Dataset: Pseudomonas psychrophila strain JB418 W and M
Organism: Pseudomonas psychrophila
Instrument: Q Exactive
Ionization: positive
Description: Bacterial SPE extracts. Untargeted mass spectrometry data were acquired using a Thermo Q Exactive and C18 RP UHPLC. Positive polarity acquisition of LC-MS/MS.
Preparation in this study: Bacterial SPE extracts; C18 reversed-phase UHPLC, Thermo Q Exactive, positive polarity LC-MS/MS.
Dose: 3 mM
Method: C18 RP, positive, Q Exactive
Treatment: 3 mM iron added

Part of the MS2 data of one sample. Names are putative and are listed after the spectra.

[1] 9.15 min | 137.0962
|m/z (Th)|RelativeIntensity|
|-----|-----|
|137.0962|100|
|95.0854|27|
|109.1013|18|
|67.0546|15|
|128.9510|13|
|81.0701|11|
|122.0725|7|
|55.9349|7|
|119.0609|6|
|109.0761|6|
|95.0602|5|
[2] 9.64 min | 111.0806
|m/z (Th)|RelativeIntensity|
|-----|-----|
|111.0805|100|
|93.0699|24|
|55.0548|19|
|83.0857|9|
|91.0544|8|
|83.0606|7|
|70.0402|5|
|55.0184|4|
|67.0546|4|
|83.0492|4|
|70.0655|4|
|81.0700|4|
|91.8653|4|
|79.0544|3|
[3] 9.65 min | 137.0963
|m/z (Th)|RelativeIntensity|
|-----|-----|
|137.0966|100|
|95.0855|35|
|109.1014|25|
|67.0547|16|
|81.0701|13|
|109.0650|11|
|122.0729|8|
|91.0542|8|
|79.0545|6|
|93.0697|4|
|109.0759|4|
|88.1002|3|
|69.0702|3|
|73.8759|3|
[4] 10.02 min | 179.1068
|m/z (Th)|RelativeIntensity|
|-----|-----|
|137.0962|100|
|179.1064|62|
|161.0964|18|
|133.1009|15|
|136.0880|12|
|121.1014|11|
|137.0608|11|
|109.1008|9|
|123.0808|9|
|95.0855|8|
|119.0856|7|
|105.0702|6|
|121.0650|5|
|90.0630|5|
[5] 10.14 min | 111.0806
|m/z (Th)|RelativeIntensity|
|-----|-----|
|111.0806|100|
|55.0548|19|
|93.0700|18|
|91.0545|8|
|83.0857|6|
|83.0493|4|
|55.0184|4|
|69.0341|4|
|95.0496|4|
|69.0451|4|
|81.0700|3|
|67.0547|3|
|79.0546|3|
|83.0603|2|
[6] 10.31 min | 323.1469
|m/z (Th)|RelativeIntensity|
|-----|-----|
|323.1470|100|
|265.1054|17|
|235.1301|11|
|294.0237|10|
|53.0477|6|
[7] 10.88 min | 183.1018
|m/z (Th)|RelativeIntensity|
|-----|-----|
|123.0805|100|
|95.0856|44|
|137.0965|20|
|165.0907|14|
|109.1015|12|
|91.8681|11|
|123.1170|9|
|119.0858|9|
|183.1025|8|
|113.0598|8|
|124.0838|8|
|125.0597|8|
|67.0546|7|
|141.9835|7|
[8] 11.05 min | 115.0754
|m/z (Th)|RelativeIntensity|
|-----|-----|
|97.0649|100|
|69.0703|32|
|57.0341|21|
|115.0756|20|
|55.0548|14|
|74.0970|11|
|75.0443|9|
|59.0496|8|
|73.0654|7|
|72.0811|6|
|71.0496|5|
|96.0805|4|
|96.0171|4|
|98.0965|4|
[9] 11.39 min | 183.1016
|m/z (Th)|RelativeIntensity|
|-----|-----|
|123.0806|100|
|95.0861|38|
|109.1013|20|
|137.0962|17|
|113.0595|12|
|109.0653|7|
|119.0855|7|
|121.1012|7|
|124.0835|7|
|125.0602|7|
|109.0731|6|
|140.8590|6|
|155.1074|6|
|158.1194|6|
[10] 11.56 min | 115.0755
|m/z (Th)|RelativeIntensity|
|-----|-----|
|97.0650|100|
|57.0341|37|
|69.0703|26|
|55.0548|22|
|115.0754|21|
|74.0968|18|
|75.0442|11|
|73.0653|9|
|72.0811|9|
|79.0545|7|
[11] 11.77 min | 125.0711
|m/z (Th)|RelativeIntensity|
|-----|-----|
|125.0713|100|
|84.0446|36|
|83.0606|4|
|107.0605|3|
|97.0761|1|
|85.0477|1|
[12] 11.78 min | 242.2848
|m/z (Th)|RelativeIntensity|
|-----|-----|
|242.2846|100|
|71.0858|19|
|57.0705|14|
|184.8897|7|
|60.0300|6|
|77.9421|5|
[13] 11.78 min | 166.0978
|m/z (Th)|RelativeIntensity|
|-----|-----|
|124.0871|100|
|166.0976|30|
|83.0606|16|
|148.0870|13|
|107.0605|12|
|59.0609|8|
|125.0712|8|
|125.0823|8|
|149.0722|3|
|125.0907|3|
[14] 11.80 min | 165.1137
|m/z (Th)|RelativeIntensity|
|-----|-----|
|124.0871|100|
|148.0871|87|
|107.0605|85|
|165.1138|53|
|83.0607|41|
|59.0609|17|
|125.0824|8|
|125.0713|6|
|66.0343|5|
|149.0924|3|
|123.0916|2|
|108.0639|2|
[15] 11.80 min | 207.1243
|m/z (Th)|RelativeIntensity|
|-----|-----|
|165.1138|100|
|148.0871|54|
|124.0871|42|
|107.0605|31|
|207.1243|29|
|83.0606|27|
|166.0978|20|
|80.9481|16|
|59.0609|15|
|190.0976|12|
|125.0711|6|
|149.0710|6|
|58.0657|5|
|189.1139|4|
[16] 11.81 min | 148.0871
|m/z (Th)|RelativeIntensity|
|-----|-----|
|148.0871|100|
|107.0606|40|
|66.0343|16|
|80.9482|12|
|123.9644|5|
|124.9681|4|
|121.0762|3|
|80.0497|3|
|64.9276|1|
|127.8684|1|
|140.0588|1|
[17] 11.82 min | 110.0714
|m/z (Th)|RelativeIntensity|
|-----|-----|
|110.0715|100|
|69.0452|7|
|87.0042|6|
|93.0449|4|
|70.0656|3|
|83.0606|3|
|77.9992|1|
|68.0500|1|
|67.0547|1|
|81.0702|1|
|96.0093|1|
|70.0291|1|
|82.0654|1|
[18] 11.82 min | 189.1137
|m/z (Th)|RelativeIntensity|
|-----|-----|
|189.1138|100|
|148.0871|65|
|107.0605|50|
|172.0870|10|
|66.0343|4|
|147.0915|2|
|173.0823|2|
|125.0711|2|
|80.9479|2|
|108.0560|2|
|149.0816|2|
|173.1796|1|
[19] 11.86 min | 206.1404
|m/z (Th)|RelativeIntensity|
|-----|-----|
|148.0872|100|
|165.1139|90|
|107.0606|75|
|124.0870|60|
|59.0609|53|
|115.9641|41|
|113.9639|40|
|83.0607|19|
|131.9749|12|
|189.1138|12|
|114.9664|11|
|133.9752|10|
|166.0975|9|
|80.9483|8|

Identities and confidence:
1 (137.0962): Ion formula C9H13O+; adduct and structure open.
Fragment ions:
- 67.0546 C5H7+
- 81.0701 C6H9+
- 95.0854 C7H11+
- 109.1013 C8H13+
- 122.0725 C8H10O+•
- 137.0962 C9H13O+ (precursor)
2 (111.0806): Precursor ion composition C7H11O+; no structure assigned.
Fragment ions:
- 55.0184 C3H3O+
- 55.0548 C4H7+
- 67.0546 C5H7+
- 79.0544 C6H7+
- 81.0700 C6H9+
- 83.0492 C5H7O+
- 83.0857 C6H11+
- 93.0699 C7H9+
- 111.0805 C7H11O+ (precursor)
3 (137.0963): Ion formula C9H13O+; adduct and structure open.
Fragment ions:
- 67.0547 C5H7+
- 69.0702 C5H9+
- 79.0545 C6H7+
- 81.0701 C6H9+
- 91.0542 C7H7+
- 93.0697 C7H9+
- 95.0855 C7H11+
- 109.0650 C7H9O+
- 109.1014 C8H13+
- 122.0729 C8H10O+•
- 137.0966 C9H13O+ (precursor)
4 (179.1068): Ion formula C11H15O2+; adduct and structure open.
Fragment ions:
- 95.0855 C7H11+
- 105.0702 C8H9+
- 109.1008 C8H13+
- 119.0856 C9H11+
- 121.0650 C8H9O+
- 121.1014 C9H13+
- 123.0808 C8H11O+
- 133.1009 C10H13+
- 136.0880 C9H12O+•
- 137.0608 C8H9O2+
- 137.0962 C9H13O+
- 161.0964 C11H13O+
- 179.1064 C11H15O2+ (precursor)
5 (111.0806): The ion is best explained as C7H11O+.
Fragment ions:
- 55.0184 C3H3O+
- 55.0548 C4H7+
- 67.0547 C5H7+
- 69.0341 C4H5O+
- 79.0546 C6H7+
- 81.0700 C6H9+
- 83.0493 C5H7O+
- 83.0857 C6H11+
- 93.0700 C7H9+
- 95.0496 C6H7O+
- 111.0806 C7H11O+ (precursor)
6 (323.1469): Ion formula C15H24NaO6+; adduct and structure open.
Fragment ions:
- 235.1301 C12H20NaO3+
- 265.1054 C12H18NaO5+
- 323.1470 C15H24NaO6+ (precursor)
7 (183.1018): Likely formula C10H14O3 ([M+H]+, ion C10H15O3+).
Fragment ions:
- 67.0546 C5H7+
- 95.0856 C7H11+
- 109.1015 C8H13+
- 113.0598 C6H9O2+
- 119.0858 C9H11+
- 123.0805 C8H11O+
- 125.0597 C7H9O2+
- 137.0965 C9H13O+
- 165.0907 C10H13O2+
- 183.1025 C10H15O3+ (precursor)
8 (115.0754): Likely formula C6H10O2 ([M+H]+, ion C6H11O2+).
Fragment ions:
- 55.0548 C4H7+
- 57.0341 C3H5O+
- 59.0496 C3H7O+
- 69.0703 C5H9+
- 71.0496 C4H7O+
- 73.0654 C4H9O+
- 75.0443 C3H7O2+
- 97.0649 C6H9O+
- 115.0756 C6H11O2+ (precursor)
Possible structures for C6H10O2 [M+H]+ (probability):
- 19% Hexane-2,5-dione, CC(=O)CCC(C)=O
- 8% 4-hydroxyhex-4-en-2-one, CC=C(O)CC(C)=O
- 4% 1-prop-1-en-2-yloxypropan-2-one, C=C(C)OCC(C)=O
- 69% none of these
9 (183.1016): Likely formula C10H14O3 ([M+H]+, ion C10H15O3+).
Fragment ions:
- 95.0861 C7H11+
- 109.0653 C7H9O+
- 109.1013 C8H13+
- 113.0595 C6H9O2+
- 119.0855 C9H11+
- 121.1012 C9H13+
- 123.0806 C8H11O+
- 125.0602 C7H9O2+
- 137.0962 C9H13O+
- 155.1074 C9H15O2+
Possible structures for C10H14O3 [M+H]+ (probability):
- 7% 3-oxaspiro[5.5]undecane-2,4-dione, O=C1CC2(CCCCC2)CC(=O)O1
- 4% CC12OC(=O)CC(CC1=O)C2(C)C (in silico)
- 4% 2,2,6-trimethyl-3-oxabicyclo[4.2.0]octane-4,8-dione, CC12CC(=O)OC(C)(C)C1C(=O)C2
- 85% none of these
10 (115.0755): Likely formula C6H10O2 ([M+H]+, ion C6H11O2+).
Fragment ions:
- 55.0548 C4H7+
- 57.0341 C3H5O+
- 69.0703 C5H9+
- 73.0653 C4H9O+
- 75.0442 C3H7O2+
- 79.0545 C6H7+
- 97.0650 C6H9O+
- 115.0754 C6H11O2+ (precursor)
Possible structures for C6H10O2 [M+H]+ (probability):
- 19% Hexane-2,5-dione, CC(=O)CCC(C)=O
- 8% 4-hydroxyhex-4-en-2-one, CC=C(O)CC(C)=O
- 4% 1-prop-1-en-2-yloxypropan-2-one, C=C(C)OCC(C)=O
- 69% none of these
11 (125.0711): Ion formula C6H9N2O+; adduct and structure open.
Fragment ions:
- 83.0606 C4H7N2+
- 84.0446 C4H6NO+
- 107.0605 C6H7N2+
- 125.0713 C6H9N2O+ (precursor)
12 (242.2848): Ion formula C16H36N+; adduct and structure open.
Fragment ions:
- 57.0705 C4H9+
- 71.0858 C5H11+
- 242.2846 C16H36N+ (precursor)
13 (166.0978): Ion formula C8H12N3O+; adduct and structure open.
Fragment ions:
- 59.0609 C2H7N2+
- 83.0606 C4H7N2+
- 107.0605 C6H7N2+
- 124.0871 C6H10N3+
- 125.0712 C6H9N2O+
- 148.0870 C8H10N3+
- 166.0976 C8H12N3O+ (precursor)
14 (165.1137): Ion formula C8H13N4+; adduct and structure open.
Fragment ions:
- 59.0609 C2H7N2+
- 66.0343 C4H4N+
- 83.0607 C4H7N2+
- 107.0605 C6H7N2+
- 124.0871 C6H10N3+
- 125.0824 C5H9N4+
- 148.0871 C8H10N3+
- 165.1138 C8H13N4+ (precursor)
15 (207.1243): Ion formula C10H15N4O+; adduct and structure open.
Fragment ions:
- 58.0657 C3H8N+
- 59.0609 C2H7N2+
- 83.0606 C4H7N2+
- 107.0605 C6H7N2+
- 124.0871 C6H10N3+
- 125.0711 C6H9N2O+
- 148.0871 C8H10N3+
- 149.0710 C8H9N2O+
- 165.1138 C8H13N4+
- 166.0978 C8H12N3O+
- 189.1139 C10H13N4+
- 190.0976 C10H12N3O+
- 207.1243 C10H15N4O+ (precursor)
16 (148.0871): Ion formula C8H10N3+; adduct and structure open.
Fragment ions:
- 66.0343 C4H4N+
- 80.0497 C5H6N+
- 107.0606 C6H7N2+
- 121.0762 C7H9N2+
- 148.0871 C8H10N3+ (precursor)
17 (110.0714): Ion formula C5H8N3+; adduct and structure open.
Fragment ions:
- 68.0500 C4H6N+
- 69.0452 C3H5N2+
- 70.0656 C4H8N+
- 83.0606 C4H7N2+
- 93.0449 C5H5N2+
- 110.0715 C5H8N3+ (precursor)
18 (189.1137): Ion formula C10H13N4+; adduct and structure open.
Fragment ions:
- 66.0343 C4H4N+
- 107.0605 C6H7N2+
- 148.0871 C8H10N3+
- 172.0870 C10H10N3+
- 189.1138 C10H13N4+ (precursor)
19 (206.1404): Ion formula C10H16N5+; adduct and structure open.
Fragment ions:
- 59.0609 C2H7N2+
- 83.0607 C4H7N2+
- 107.0606 C6H7N2+
- 124.0870 C6H10N3+
- 148.0872 C8H10N3+
- 165.1139 C8H13N4+
- 189.1138 C10H13N4+
